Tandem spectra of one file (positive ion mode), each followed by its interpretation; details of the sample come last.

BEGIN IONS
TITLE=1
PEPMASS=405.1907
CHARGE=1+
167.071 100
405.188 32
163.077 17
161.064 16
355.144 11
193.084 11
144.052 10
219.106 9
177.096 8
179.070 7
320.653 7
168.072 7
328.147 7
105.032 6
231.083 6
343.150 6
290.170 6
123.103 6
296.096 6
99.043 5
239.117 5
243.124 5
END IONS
Ion C22H29O7+, likely [M+H]+ of C22H28O7; structure open. Retention time: 173 s.
Candidates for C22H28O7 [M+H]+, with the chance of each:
- COc1cc(CCC(=O)CC(O)CCc2cc(OC)c(O)c(OC)c2)ccc1O 29%
- COc1cc(CCC(=O)c2c(O)cc(O)c(CCC(C)C)c2O)cc(OC)c1O 3%
- none of these 68%

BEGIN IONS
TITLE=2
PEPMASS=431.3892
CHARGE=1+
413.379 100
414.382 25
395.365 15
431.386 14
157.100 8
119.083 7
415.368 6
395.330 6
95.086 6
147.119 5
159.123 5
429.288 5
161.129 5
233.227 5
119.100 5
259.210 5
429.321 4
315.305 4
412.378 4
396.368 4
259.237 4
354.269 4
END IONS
Composition C29H51O2+; not identified further. Retention time: 469 s.

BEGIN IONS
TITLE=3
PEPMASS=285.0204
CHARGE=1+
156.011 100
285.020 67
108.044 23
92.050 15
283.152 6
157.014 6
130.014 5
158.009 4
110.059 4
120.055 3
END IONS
Peaks explained: 156.011 C6H6NO2S+, 108.044 C6H6NO+, 92.050 C6H6N+. Composition C10H10ClN4O2S+; not identified further. Class: Benzene and substituted derivatives. Retention time: 154 s.

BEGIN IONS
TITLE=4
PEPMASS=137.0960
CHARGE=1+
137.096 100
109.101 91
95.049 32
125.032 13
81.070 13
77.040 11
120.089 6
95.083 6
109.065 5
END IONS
Fragments: 109.101 C8H13+, 95.049 C6H7O+. Composition C9H13O+; not identified further. Retention time: 249 s.

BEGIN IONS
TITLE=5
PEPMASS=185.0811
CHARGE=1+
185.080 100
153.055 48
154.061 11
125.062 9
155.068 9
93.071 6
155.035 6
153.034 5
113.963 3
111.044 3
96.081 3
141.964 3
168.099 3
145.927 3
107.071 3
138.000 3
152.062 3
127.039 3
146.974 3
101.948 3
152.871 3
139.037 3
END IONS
Ion C9H13O4+, likely [M+H]+ of C9H12O4; structure open. Retention time: 113 s.
Candidates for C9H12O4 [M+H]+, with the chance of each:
- 3,4,5-Trimethoxyphenol, COc1cc(O)cc(OC)c1OC 25%
- 2,4,5-trimethoxyphenol, COc1cc(OC)c(OC)cc1O 10%
- COC(=O)C1=C(O)C(C)C=C(O)C1 6%
- none of these 59%

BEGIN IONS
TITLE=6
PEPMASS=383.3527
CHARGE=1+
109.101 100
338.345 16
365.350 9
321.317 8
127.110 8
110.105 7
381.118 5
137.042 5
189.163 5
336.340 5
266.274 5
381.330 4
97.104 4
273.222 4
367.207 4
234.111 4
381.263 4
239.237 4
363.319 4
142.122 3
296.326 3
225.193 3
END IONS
Composition C24H47O3+; not identified further. Retention time: 466 s.

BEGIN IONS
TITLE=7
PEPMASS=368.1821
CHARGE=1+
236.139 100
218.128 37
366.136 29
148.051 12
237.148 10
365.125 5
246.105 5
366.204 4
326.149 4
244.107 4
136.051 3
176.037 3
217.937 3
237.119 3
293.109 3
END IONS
Ion C17H26N3O6+, likely [M+H]+ of C17H25N3O6; structure open. Class: Pyrimidine nucleosides. Retention time: 175 s.
Candidates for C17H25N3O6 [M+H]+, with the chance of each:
- CCCCCC(O)c1cnc2ccn(C3OC(CO)C(O)C3O)c(=O)n12 (in silico) 15%
- none of these 85%

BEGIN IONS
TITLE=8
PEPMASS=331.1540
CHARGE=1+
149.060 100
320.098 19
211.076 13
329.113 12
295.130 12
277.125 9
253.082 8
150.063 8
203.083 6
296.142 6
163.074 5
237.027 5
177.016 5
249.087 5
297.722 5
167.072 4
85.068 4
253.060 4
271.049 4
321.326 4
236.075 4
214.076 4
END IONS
Fragments: 211.076 C14H11O2+, 149.060 C9H9O2+. Composition C19H23O5+; not identified further. Retention time: 155 s.

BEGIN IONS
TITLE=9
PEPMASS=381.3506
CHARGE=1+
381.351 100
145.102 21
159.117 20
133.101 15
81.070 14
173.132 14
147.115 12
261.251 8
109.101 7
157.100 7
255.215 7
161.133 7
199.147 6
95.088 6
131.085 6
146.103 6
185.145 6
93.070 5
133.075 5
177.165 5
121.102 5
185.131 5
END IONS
Composition C28H45+; not identified further. Class: Steroids and steroid derivatives. Retention time: 407 s.

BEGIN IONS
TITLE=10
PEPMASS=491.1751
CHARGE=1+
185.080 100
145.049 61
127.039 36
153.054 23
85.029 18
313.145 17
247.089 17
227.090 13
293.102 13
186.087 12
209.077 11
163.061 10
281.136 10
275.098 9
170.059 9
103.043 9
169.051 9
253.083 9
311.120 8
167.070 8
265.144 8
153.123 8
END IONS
Main product ions: 185.080 C9H13O4+, 145.049 C6H9O4+, 127.039 C6H7O3+. Composition C21H31O13+; not identified further. Retention time: 157 s.

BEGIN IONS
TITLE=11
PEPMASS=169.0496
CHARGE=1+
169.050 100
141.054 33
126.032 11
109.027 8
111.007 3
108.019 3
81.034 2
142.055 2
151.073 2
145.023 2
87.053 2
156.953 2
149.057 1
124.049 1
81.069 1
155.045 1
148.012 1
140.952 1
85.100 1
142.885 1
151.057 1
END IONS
Ion C8H9O4+, likely [M+H]+ of C8H8O4; structure open. Retention time: 104 s.
Candidates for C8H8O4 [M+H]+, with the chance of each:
- 2,6-Dimethoxyquinone, COC1=CC(=O)C=C(OC)C1=O 34%
- 3-methoxy-6-methylcyclohex-5-ene-1,2,4-trione, COC1C(=O)C=C(C)C(=O)C1=O 4%
- none of these 62%

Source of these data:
Source: Homo sapiens
Instrument: maXis
This injection: material: feces
Data set: Danone fermentation study
